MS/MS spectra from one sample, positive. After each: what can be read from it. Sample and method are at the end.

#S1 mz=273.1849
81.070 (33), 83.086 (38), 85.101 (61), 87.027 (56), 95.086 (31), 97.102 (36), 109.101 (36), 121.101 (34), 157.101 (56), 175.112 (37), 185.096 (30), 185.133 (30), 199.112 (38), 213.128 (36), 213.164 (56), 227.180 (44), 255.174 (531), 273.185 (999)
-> Ion formula C18H25O2+; adduct and structure open. (p = 0.99). It comes off at 10.7 min.

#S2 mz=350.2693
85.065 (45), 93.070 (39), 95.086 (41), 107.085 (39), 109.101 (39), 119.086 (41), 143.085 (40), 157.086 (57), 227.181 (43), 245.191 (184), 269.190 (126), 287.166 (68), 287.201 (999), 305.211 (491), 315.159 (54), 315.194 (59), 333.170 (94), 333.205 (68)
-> Ion formula C21H36NO3+; adduct and structure open. (p = 1.00). It comes off at 9.0 min.

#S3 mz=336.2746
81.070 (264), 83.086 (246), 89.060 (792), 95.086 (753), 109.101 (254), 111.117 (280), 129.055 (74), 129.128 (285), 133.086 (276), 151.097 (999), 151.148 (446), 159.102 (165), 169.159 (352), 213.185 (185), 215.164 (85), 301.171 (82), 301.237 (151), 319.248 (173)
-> Ion formula C17H38NO5+; adduct and structure open. (p = 1.00). It comes off at 8.4 min.

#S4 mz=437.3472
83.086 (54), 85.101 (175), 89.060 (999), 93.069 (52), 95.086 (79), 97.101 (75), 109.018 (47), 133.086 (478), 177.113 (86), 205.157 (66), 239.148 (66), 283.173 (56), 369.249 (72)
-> C23H49O7+; most likely C23H48O7 as [M+H]+. No structure assigned. Likely class: Organooxygen compounds. (p = 0.97). It comes off at 10.8 min.
Ranked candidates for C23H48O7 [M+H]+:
- CCCCCCCCCCCOCCOCCOCCOCCOCCOCCO (0.43)
- other (0.57)

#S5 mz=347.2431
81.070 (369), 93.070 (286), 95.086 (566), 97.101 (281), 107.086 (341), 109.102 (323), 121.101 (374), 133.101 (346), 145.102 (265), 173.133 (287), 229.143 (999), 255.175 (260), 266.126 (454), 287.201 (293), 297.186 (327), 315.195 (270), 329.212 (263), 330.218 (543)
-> Ion formula C18H35O6+; adduct and structure open. Another ion of the same compound would help confirm this. (p = 0.97). It comes off at 10.4 min.

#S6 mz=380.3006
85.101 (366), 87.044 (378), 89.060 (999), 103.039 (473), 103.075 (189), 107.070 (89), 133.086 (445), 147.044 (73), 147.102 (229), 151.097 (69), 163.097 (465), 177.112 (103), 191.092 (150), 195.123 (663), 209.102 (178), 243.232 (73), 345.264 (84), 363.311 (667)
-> C19H42NO6+; most likely C19H38O6 as [M+NH4]+. No structure assigned. (p = 0.97). It comes off at 10.7 min.
Ranked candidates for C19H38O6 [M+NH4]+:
- 2-[2-[2-(2-undecoxyethoxy)ethoxy]ethoxy]acetic acid, CCCCCCCCCCCOCCOCCOCCOCC(=O)O (0.11)
- other (0.89)

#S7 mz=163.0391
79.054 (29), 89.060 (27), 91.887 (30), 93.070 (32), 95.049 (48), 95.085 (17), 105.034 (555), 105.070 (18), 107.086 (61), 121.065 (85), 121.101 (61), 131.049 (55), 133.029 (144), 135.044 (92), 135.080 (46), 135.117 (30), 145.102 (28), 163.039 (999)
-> Ion formula C9H7O3+; adduct and structure open. (p = 0.99). It comes off at 9.8 min.

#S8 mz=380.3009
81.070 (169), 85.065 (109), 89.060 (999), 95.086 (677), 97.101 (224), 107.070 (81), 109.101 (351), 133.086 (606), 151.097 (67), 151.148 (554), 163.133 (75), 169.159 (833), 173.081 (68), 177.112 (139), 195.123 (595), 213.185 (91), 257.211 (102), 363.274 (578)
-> C19H42NO6+; most likely C19H38O6 as [M+NH4]+. No structure assigned. (p = 0.98). It comes off at 8.6 min.

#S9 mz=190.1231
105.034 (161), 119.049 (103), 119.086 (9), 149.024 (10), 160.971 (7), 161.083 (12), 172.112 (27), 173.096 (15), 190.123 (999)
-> Ion formula C12H16NO+; adduct and structure open. (p = 1.00). It comes off at 8.1 min.

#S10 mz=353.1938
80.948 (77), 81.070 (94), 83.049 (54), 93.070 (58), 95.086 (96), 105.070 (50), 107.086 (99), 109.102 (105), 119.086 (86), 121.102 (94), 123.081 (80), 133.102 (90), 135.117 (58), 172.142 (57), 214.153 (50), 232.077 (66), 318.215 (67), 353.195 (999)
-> C17H30NaO6+; most likely C17H30O6 as [M+Na]+. No structure assigned. Another ion of the same compound would help confirm this. (p = 0.90). It comes off at 9.9 min.

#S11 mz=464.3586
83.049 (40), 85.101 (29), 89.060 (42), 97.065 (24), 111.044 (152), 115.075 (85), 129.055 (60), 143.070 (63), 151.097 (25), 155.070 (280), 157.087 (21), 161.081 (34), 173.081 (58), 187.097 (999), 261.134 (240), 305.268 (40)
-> C24H50NO7+; most likely C24H46O7 as [M+NH4]+. No structure assigned. (p = 0.96). It comes off at 11.3 min.
Ranked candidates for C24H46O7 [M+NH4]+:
- CCCCCCCCCCCOCCOCCOCCOC(=O)CCCCCC(=O)O (in silico) (0.13)
- 6-[2-[2-(2-dodecoxyethoxy)ethoxy]ethoxy]-6-oxohexanoic acid, CCCCCCCCCCCCOCCOCCOCCOC(=O)CCCCC(=O)O (0.06)
- other (0.81)

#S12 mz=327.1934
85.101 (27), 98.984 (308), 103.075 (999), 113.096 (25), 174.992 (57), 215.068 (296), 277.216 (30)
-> Ion formula C19H28NaO3+; adduct and structure open. Another ion of the same compound would help confirm this. (p = 0.98). It comes off at 9.7 min.

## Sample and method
Source given for the study: environmental samples
MS platform: Q Exactive
Run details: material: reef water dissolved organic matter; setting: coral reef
Project: Moorea2021 Diel PearlJam Recharge
